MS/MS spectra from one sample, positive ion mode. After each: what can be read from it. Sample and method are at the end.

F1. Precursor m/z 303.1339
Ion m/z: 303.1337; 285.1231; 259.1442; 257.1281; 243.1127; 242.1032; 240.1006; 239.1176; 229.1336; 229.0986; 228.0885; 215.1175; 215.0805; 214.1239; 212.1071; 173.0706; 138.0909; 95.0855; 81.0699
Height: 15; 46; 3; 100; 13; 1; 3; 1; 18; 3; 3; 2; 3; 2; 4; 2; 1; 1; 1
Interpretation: Peaks explained: 285.1231 C16H17N2O3+, 257.1281 C15H17N2O2+. Ion C16H19N2O4+, likely [M+H]+ of C16H18N2O4; structure open. Estimated probability 0.96. Observed at 3.6 min.
Candidates for C16H18N2O4 [M+H]+, with the chance of each: C=CC1=C(C)C(=CC2=C(C)C(CCC(=O)O)C(=O)N2)NC1=O: 0.38; C=CC1=C(C)C(=O)NC1=CC1=C(C)C(CCC(=O)O)C(=O)N1: 0.35; not listed: 0.27

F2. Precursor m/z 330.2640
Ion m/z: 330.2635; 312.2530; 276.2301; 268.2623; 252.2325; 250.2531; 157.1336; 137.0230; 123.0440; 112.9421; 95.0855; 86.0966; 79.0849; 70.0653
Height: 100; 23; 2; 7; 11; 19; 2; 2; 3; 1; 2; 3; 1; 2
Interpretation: Main product ions: 312.2530 C18H34NO3+, 252.2325 C16H30NO+, 250.2531 C17H32N+. Ion C18H36NO4+, likely [M+H]+ of C18H35NO4; structure open. Estimated probability 0.96. Observed at 3.3 min.
Candidates for C18H35NO4 [M+H]+, with the chance of each: CC1NC(CCCCCCCCCC(O)CC(=O)O)CCC1O: 0.17; CC(O)C1CCC(CCCCCCCCCC(O)CC(=O)O)N1: 0.03; not listed: 0.80

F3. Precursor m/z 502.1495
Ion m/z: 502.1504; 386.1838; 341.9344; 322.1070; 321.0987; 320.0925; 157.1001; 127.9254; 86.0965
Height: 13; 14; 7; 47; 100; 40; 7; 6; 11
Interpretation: Unassigned. Observed at 3.4 min.

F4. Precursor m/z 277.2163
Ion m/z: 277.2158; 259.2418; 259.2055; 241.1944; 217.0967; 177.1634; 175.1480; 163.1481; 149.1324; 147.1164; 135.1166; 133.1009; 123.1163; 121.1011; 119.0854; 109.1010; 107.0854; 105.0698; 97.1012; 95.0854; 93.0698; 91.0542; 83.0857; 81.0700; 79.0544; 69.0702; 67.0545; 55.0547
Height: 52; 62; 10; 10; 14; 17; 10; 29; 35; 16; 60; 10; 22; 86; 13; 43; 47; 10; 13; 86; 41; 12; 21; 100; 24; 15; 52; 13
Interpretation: Main product ions: 95.0854 C7H11+, 81.0700 C6H9+, 67.0545 C5H7+. Composition C18H29O2+; not identified further. Estimated probability 1.00. Observed at 3.6 min.

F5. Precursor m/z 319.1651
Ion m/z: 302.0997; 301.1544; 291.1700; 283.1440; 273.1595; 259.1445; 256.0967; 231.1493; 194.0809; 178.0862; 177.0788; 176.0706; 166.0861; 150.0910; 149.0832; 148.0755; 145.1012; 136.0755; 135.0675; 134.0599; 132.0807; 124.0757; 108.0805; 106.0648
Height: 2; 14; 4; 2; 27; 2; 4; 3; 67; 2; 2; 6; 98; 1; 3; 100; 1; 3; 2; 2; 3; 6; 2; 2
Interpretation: Fragment formulas: 166.0861 C9H12NO2+, 148.0755 C9H10NO+. Ion C17H23N2O4+, likely [M+H]+ of C17H22N2O4; structure open. Estimated probability 0.95. Observed at 3.7 min.

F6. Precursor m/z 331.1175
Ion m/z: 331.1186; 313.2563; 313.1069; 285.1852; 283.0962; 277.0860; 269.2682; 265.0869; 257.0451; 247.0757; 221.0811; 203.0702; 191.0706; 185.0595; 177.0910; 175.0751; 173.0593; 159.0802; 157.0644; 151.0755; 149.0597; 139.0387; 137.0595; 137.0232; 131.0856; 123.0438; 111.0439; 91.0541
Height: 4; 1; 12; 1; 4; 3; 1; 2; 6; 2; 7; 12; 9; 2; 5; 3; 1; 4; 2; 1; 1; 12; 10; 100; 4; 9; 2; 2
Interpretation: Fragment formulas: 313.1069 C18H17O5+, 203.0702 C12H11O3+, 139.0387 C7H7O3+, 137.0595 C8H9O2+, 137.0232 C7H5O3+, 123.0438 C7H7O2+. Ion C18H19O6+, likely [M+H]+ of C18H18O6; structure open. Estimated probability 0.91. Observed at 3.4 min.
Candidates for C18H18O6 [M+H]+, with the chance of each: sesamin dicatechol, Oc1ccc(C2OCC3C(c4ccc(O)c(O)c4)OCC23)cc1O: 0.25; CC1C(C(=O)c2ccc(O)c(O)c2)COC1c1ccc(O)c(O)c1 (in silico): 0.03; not listed: 0.72

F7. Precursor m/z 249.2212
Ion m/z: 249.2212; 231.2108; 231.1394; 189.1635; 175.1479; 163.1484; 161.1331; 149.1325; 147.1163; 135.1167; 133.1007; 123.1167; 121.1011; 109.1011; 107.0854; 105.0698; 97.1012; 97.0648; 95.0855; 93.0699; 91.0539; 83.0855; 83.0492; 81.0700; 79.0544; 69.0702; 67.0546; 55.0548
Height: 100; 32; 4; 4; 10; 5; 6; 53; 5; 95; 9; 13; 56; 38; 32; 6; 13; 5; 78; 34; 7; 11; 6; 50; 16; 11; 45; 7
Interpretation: Peaks explained: 149.1325 C11H17+, 95.0855 C7H11+. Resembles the [M+H-H2O]+ spectrum of FA 16:1 (m/z 237.2213); the precursor differs by +C. 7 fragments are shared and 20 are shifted. Ion formula C17H29O+. Treat the relationship as a lead only. Observed at 3.7 min.

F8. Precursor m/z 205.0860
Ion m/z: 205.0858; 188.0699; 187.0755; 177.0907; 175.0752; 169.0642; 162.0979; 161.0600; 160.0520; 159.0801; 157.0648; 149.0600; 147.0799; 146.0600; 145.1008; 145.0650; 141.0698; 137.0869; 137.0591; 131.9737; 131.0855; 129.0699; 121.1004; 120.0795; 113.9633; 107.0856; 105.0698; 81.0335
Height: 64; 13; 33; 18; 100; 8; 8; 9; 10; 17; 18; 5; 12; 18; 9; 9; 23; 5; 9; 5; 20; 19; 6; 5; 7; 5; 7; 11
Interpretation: Composition C12H13O3+; not identified further. Estimated probability 1.00. Observed at 3.4 min.

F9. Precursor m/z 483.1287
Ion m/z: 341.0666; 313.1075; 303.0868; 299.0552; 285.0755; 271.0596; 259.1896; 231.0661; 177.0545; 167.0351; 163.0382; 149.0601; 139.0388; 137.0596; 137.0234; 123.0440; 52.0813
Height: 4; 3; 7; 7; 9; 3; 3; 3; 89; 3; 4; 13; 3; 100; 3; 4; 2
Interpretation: Main product ions: 303.0868 C16H15O6+, 299.0552 C16H11O6+, 285.0755 C16H13O5+, 177.0545 C10H9O3+, 149.0601 C9H9O2+, 137.0596 C8H9O2+. Ion C25H23O10+, likely [M+H]+ of C25H22O10; structure open. Estimated probability 0.96. Observed at 3.4 min.

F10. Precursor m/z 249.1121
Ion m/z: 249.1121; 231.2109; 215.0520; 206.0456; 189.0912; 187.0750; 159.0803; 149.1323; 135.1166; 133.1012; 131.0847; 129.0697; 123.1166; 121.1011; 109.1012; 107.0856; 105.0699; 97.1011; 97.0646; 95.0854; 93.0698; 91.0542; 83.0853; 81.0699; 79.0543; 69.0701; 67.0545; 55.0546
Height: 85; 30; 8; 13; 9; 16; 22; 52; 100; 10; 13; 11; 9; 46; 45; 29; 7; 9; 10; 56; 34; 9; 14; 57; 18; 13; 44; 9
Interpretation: Peaks explained: 149.1323 C11H17+, 109.1012 C8H13+, 95.0854 C7H11+, 93.0698 C7H9+, 81.0699 C6H9+, 67.0545 C5H7+. Composition C14H17O4+; not identified further. Estimated probability 0.97. Observed at 3.5 min.

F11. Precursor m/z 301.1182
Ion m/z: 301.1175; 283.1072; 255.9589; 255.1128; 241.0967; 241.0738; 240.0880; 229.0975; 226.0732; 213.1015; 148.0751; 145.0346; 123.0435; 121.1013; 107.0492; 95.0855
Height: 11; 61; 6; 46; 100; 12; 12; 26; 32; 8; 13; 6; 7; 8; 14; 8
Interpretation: Fragment formulas: 283.1072 C16H15N2O3+, 255.1128 C15H15N2O2+, 241.0967 C14H13N2O2+, 229.0975 C13H13N2O2+, 148.0751 C9H10NO+, 107.0492 C7H7O+. Ion C16H17N2O4+, likely [M+H]+ of C16H16N2O4; structure open. Estimated probability 0.89. Observed at 3.6 min.
Candidates for C16H16N2O4 [M+H]+, with the chance of each: C=CC1=C(C)C(=CC2=NC(=O)C(CCC(=O)O)=C2C)NC1=O: 0.16; not listed: 0.84

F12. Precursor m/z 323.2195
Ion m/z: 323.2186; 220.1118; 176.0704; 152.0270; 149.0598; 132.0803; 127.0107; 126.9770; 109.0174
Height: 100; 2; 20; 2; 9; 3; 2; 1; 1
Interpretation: Unknown. Observed at 3.4 min.

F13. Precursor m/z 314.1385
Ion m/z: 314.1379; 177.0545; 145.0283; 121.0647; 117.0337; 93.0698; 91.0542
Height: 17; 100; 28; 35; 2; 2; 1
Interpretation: Assigned ions: 177.0545 C10H9O3+, 121.0647 C8H9O+. Composition C18H20NO4+; not identified further. Class: Phenols. Estimated probability 1.00. Observed at 3.7 min.

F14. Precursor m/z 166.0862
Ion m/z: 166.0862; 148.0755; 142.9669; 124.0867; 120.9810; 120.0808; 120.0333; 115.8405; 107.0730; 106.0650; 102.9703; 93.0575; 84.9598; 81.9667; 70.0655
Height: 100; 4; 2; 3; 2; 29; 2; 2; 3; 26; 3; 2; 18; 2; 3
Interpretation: Assigned ions: 120.0808 C8H10N+, 106.0650 C7H8N+. Ion C9H12NO2+, likely [M+H]+ of C9H11NO2; structure open. Estimated probability 0.91. Observed at 3.5 min.
Candidates for C9H11NO2 [M+H]+, with the chance of each: 3-(4-Aminophenyl)propionic acid, Nc1ccc(CCC(=O)O)cc1: 0.42; 3-(3-aminophenyl)propanoic acid, Nc1cccc(CCC(=O)O)c1: 0.03; not listed: 0.55

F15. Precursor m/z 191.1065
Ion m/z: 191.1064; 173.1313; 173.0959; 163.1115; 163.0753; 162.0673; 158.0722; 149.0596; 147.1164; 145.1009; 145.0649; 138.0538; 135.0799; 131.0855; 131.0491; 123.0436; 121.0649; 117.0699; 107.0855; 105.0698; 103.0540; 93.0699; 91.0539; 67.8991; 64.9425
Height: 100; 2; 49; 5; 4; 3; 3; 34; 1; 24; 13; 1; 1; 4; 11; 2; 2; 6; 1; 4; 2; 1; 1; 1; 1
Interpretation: Fragments: 173.0959 C12H13O+, 149.0596 C9H9O2+, 145.0649 C10H9O+, 131.0491 C9H7O+. Composition C12H15O2+; not identified further. Estimated probability 1.00. Observed at 3.6 min.

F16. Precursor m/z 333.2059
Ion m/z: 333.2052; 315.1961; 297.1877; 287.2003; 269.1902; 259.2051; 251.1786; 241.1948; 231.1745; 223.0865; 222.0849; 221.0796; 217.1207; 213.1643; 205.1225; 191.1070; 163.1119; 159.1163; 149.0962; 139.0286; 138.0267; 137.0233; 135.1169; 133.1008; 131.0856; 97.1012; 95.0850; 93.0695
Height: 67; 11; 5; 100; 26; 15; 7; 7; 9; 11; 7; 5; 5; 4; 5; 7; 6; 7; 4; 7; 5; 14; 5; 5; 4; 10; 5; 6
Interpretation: Fragment formulas: 287.2003 C19H27O2+, 269.1902 C19H25O+, 259.2051 C18H27O+. Ion C20H29O4+, likely [M+H]+ of C20H28O4; structure open. Estimated probability 0.81. Observed at 3.7 min.
Candidates for C20H28O4 [M+H]+, with the chance of each: pinusolidic acid, C=C1CCC2C(C)(C(=O)O)CCCC2(C)C1CCC1=CCOC1=O: 0.11; Gibberellin A12, C=C1CC23CC1CCC2C1(C)CCCC(C)(C(=O)O)C1C3C(=O)O: 0.07; CC1CCC2C3(C)CCCC2(OC3=O)C1(C)CCC1=CC(=O)OC1: 0.03; not listed: 0.79

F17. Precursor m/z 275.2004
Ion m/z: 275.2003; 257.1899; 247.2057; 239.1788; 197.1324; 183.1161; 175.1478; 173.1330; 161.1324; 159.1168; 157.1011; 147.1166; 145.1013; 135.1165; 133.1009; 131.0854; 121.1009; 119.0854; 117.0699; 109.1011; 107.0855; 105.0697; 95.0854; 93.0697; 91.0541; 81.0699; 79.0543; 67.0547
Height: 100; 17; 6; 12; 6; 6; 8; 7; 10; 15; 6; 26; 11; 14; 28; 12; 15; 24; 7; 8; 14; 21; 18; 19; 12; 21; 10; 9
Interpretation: Fragment formulas: 257.1899 C18H25O+, 119.0854 C9H11+, 105.0697 C8H9+, 95.0854 C7H11+, 93.0697 C7H9+, 81.0699 C6H9+. Composition C18H27O2+; not identified further. Estimated probability 1.00. Observed at 3.7 min.

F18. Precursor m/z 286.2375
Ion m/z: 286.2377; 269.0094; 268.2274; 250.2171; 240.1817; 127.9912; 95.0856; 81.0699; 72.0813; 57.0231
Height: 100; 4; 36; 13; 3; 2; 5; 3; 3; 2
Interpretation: Peaks explained: 268.2274 C16H30NO2+, 250.2171 C16H28NO+. Ion C16H32NO3+, likely [M+H]+ of C16H31NO3; structure open. Estimated probability 0.92. Observed at 3.5 min.
Candidates for C16H31NO3 [M+H]+, with the chance of each: CC1NC(CCCCCCCCCC(=O)O)CCC1O (in silico): 0.14; not listed: 0.86

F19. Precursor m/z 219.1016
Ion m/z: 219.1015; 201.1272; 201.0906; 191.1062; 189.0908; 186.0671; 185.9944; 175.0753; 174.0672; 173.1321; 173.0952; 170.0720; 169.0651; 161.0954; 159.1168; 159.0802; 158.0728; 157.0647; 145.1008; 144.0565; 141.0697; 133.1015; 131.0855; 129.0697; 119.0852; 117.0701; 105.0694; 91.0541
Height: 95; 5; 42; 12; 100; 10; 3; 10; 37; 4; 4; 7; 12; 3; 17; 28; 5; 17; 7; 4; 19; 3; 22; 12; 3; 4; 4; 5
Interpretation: Fragment formulas: 201.0906 C13H13O2+, 189.0908 C12H13O2+, 159.0802 C11H11O+, 131.0855 C10H11+. Composition C13H15O3+; not identified further. Estimated probability 1.00. Observed at 3.5 min.

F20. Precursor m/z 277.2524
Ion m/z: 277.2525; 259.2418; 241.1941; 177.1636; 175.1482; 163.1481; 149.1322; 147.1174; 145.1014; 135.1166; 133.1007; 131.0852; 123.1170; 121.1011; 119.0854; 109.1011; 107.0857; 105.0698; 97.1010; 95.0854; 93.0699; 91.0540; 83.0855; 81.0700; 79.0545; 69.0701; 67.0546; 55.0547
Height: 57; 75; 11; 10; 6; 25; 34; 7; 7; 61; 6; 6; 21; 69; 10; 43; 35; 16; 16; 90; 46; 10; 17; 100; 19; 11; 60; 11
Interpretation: Fragment formulas: 95.0854 C7H11+, 81.0700 C6H9+. Composition C19H33O+; not identified further. Estimated probability 1.00. Observed at 3.5 min.
Candidates, with the chance of each: CCCCCC(O)C=CC=CCCCCCCCC(C)=O as [M+H-H2O]+ (in silico): 0.12; 5alpha-Androstan-3beta-ol, CC12CCCC1C1CCC3CC(O)CCC3(C)C1CC2 as [M+H]+: 0.03; not listed: 0.85

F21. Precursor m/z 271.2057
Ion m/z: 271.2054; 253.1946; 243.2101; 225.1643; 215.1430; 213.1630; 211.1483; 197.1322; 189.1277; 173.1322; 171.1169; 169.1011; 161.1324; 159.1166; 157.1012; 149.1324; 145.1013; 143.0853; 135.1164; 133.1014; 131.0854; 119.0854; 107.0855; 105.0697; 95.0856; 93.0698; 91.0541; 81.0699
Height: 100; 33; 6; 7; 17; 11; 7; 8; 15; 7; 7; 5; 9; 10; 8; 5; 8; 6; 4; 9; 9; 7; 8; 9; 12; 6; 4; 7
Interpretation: Composition C19H27O+; not identified further. Estimated probability 1.00. Observed at 3.4 min.

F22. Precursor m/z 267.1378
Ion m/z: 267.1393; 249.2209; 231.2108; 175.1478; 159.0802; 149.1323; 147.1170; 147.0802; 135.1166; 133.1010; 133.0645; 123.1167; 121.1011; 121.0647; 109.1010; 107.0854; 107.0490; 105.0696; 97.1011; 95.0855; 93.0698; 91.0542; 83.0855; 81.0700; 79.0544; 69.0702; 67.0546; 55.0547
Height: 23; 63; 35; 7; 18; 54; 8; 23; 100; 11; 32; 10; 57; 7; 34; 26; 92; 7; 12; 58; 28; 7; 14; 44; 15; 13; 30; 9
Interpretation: Peaks explained: 107.0490 C7H7O+, 95.0855 C7H11+, 81.0700 C6H9+. Composition C18H19O2+; not identified further. Estimated probability 0.97. Observed at 3.8 min.

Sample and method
Source given for the study: environmental samples
Acquired on: Q Exactive
Sample: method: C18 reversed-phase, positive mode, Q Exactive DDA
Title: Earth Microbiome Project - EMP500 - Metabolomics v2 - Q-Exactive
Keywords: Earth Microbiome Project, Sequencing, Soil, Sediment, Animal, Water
